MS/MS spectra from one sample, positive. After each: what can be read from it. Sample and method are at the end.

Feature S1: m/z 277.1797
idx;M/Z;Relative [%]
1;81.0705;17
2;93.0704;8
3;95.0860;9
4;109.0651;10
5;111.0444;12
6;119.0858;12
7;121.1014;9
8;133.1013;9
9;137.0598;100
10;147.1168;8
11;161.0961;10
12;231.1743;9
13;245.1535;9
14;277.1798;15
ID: Composition C17H25O3+; not identified further. RT = 601 s.
Peak formulas, by exact mass: 277.1798: precursor; 245.1535: C16H21O2+; 231.1743: C16H23O+; 161.0961: C11H13O+; 147.1168: C11H15+; 137.0598: C8H9O2+; 119.0858: C9H11+; 111.0444: C6H7O2+; 109.0651: C7H9O+; 95.0860: C7H11+; 93.0704: C7H9+; 81.0705: C6H9+

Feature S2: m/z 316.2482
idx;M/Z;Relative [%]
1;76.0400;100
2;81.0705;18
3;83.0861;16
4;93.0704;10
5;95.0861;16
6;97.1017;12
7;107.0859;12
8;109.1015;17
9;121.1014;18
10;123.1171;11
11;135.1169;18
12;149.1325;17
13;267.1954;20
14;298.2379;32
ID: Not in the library, but it fragments like 3-hydroxytetradecanoyl glycine (CCCCCCCCCCCC(O)CC(=O)NCC(=O)O) offset by +14.0157 = +CH2. Ion C17H34NO4+, neutral C17H33NO4. Treat the relationship as a lead only. RT = 603 s.
Peak formulas, by exact mass: 298.2379: C17H32NO3+; 149.1325: C11H17+; 135.1169: C10H15+; 123.1171: C9H15+; 109.1015: C8H13+; 107.0859: C8H11+; 97.1017: C7H13+; 95.0861: C7H11+; 93.0704: C7H9+; 83.0861: C6H11+; 81.0705: C6H9+; 76.0400: C2H6NO2+

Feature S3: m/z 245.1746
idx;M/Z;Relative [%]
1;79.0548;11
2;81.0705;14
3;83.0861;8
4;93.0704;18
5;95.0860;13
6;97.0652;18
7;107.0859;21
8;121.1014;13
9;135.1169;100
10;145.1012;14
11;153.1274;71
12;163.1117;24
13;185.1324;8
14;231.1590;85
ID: C13H25O4+; most likely C13H24O4 as [M+H]+. No structure assigned. Class: Fatty Acyls. RT = 606 s.
Peak formulas, by exact mass: 231.1590: C12H23O4+; 163.1117: C11H15O+; 153.1274: C10H17O+; 135.1169: C10H15+; 107.0859: C8H11+; 97.0652: C6H9O+; 95.0860: C7H11+; 93.0704: C7H9+; 83.0861: C6H11+; 81.0705: C6H9+; 79.0548: C6H7+
Possible structures for C13H24O4 [M+H]+ (probability): Dimethyl undecanedioate, COC(=O)CCCCCCCCCC(=O)OC, p=0.14; 12-methoxy-12-oxododecanoic acid, COC(=O)CCCCCCCCCCC(=O)O, p=0.04; something else, p=0.82

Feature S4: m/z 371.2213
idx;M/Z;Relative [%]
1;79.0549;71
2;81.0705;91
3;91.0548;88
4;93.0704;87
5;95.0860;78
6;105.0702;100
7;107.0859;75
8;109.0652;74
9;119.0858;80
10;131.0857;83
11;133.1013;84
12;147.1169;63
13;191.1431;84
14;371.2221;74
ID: Composition C23H31O4+; not identified further. RT = 605 s.
Peak formulas, by exact mass: 371.2221: precursor; 191.1431: C13H19O+; 147.1169: C11H15+; 119.0858: C9H11+; 109.0652: C7H9O+; 107.0859: C8H11+; 105.0702: C8H9+; 95.0860: C7H11+; 93.0704: C7H9+; 91.0548: C7H7+; 81.0705: C6H9+; 79.0549: C6H7+

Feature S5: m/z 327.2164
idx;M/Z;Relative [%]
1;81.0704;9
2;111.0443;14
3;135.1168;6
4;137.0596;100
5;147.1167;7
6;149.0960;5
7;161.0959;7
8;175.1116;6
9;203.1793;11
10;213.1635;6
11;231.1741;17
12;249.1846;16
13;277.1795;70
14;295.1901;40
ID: Composition C18H31O5+; not identified further. RT = 596 s.
Peak formulas, by exact mass: 295.1901: C17H27O4+; 277.1795: C17H25O3+; 249.1846: C16H25O2+; 231.1741: C16H23O+; 213.1635: C16H21+; 203.1793: C15H23+; 175.1116: C12H15O+; 161.0959: C11H13O+; 149.0960: C10H13O+; 147.1167: C11H15+; 137.0596: C8H9O2+; 135.1168: C10H15+; 111.0443: C6H7O2+; 81.0704: C6H9+

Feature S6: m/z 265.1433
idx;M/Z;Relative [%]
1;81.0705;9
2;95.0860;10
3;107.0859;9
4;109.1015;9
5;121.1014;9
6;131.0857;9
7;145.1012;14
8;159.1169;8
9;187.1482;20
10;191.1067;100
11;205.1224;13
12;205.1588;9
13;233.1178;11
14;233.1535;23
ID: Level 3: related to the [M+H]+ ion of 3a-hydroxy-3,5a,9-trimethyl-2H,3H,3aH,4H,5H,5aH,6H,7H,8H,9bH-naphtho[1,2-b]furan-2-one, CC1=C2C3OC(=O)C(C)C3(O)CCC2(C)CCC1, with +O -H2 (+13.9793 Da). Likely C15H20O4, observed as [M+H]+. Treat the relationship as a lead only. RT = 593 s.
Peak formulas, by exact mass: 191.1067: C12H15O2+; 187.1482: C14H19+; 159.1169: C12H15+; 109.1015: C8H13+; 107.0859: C8H11+; 95.0860: C7H11+; 81.0705: C6H9+

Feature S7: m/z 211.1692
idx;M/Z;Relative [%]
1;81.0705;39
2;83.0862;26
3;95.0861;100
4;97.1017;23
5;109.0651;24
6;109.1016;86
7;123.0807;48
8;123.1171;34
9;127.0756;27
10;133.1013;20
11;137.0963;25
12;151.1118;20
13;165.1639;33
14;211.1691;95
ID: C13H23O2+; most likely C13H22O2 as [M+H]+. No structure assigned. RT = 602 s.
Peak formulas, by exact mass: 211.1691: precursor; 165.1639: C12H21+; 151.1118: C10H15O+; 137.0963: C9H13O+; 127.0756: C7H11O2+; 123.1171: C9H15+; 109.1016: C8H13+; 109.0651: C7H9O+; 97.1017: C7H13+; 95.0861: C7H11+; 83.0862: C6H11+; 81.0705: C6H9+

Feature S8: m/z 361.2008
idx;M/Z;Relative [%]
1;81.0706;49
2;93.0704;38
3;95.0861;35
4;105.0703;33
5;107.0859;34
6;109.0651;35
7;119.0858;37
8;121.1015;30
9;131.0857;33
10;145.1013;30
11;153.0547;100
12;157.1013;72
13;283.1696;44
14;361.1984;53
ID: Unassigned. RT = 593 s

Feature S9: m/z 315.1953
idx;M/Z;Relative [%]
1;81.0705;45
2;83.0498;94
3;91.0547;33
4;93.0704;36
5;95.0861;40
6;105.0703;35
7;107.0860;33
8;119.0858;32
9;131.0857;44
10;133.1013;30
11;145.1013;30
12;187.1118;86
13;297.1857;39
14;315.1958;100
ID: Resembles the [M+H]+ spectrum of Norethindrone (C#CC1(O)CCC2C3CCC4=CC(=O)CCC4C3CCC21C, m/z 299.2006); the precursor differs by +O. So [M+H]+ of C20H26O3. Treat the relationship as a lead only. RT = 604 s.
Peak formulas, by exact mass: 315.1958: precursor; 187.1118: C13H15O+; 119.0858: C9H11+; 107.0860: C8H11+; 105.0703: C8H9+; 95.0861: C7H11+; 93.0704: C7H9+; 91.0547: C7H7+; 83.0498: C5H7O+; 81.0705: C6H9+

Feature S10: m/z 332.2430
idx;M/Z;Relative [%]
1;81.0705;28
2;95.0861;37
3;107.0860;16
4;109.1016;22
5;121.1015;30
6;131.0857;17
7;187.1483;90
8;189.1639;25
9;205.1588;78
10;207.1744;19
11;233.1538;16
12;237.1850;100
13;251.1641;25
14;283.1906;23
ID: Composition C17H34NO5+; not identified further. RT = 601 s.
Peak formulas, by exact mass: 283.1906: C16H27O4+; 251.1641: C15H23O3+; 237.1850: C15H25O2+; 233.1538: C15H21O2+; 207.1744: C14H23O+; 205.1588: C14H21O+; 189.1639: C14H21+; 187.1483: C14H19+; 109.1016: C8H13+; 107.0860: C8H11+; 95.0861: C7H11+; 81.0705: C6H9+

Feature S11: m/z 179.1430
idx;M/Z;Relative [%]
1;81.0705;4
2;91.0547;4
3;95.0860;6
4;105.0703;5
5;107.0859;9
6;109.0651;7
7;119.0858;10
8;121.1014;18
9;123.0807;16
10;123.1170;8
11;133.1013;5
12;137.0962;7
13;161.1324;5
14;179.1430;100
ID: C12H19O+; most likely C12H18O as [M+H]+. No structure assigned. RT = 598 s.
Peak formulas, by exact mass: 179.1430: precursor; 161.1324: C12H17+; 137.0962: C9H13O+; 123.1170: C9H15+; 119.0858: C9H11+; 109.0651: C7H9O+; 107.0859: C8H11+; 105.0703: C8H9+; 95.0860: C7H11+; 91.0547: C7H7+; 81.0705: C6H9+

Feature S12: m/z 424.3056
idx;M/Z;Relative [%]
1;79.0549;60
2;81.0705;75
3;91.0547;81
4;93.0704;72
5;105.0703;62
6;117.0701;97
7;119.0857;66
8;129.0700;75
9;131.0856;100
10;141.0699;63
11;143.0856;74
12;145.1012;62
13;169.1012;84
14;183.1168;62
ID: C24H42NO5+; most likely C24H38O5 as [M+NH4]+. No structure assigned. RT = 604 s.
Peak formulas, by exact mass: 183.1168: C14H15+; 169.1012: C13H13+; 143.0856: C11H11+; 141.0699: C11H9+; 129.0700: C10H9+; 119.0857: C9H11+; 117.0701: C9H9+; 105.0703: C8H9+; 93.0704: C7H9+; 91.0547: C7H7+; 81.0705: C6H9+; 79.0549: C6H7+

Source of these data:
Source given for the study: environmental samples
Instrument: Q Exactive
Run details: method: DDA acquisition, positive mode; material: seawater dissolved organic matter
Title: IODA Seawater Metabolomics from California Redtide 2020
